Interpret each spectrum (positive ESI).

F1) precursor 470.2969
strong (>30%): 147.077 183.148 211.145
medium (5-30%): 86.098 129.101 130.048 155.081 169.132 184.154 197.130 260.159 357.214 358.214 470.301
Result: C22H40N5O6+; most likely C22H39N5O6 as [M+H]+. No structure assigned. Likely class: Polypeptides. RT = 156 s.
Peak assignments: m/z 470.301 C22H40N5O6+ precursor; m/z 358.214 C20H28N3O3+ (loss of C2H12N2O3); m/z 260.159 C11H22N3O4+; m/z 211.145 C11H19N2O2+; m/z 183.148 C10H19N2O+; m/z 169.132 C9H17N2O+; m/z 155.081 C7H11N2O2+; m/z 147.077 C5H11N2O3+

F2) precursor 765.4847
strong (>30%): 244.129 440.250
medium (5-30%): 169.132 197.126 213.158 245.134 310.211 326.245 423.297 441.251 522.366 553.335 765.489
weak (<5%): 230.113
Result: C37H65N8O9+; most likely C37H64N8O9 as [M+H]+. No structure assigned. RT = 218 s.
Peak assignments: m/z 765.489 C37H65N8O9+ precursor; m/z 169.132 C9H17N2O+

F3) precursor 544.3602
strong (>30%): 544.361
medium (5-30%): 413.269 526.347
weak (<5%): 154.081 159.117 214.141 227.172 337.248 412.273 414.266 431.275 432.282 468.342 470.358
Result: The ion is C30H51NNaO6+. RT = 329 s.
Peak assignments: m/z 544.361 C30H51NNaO6+ precursor; m/z 526.347 C30H49NNaO5+ (loss of H2O); m/z 470.358 C28H49NNaO3+ (loss of C2H2O3); m/z 337.248 C22H34NaO+; m/z 214.141 C9H21NNaO3+; m/z 159.117 C12H15+

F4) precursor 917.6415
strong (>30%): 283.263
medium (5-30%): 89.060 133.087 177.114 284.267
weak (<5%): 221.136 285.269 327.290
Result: The ion is C46H93O17+. Another ion of the same compound would help confirm this. RT = 499 s.
Peak assignments: m/z 283.263 C18H35O2+; m/z 177.114 C8H17O4+; m/z 133.087 C6H13O3+; m/z 89.060 C4H9O2+

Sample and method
Instrument: maXis
Run details: setting: bioreactor; treatment: Leucochoic acid; time: 0 h
Study: Bile Acid Bioreactor Samples
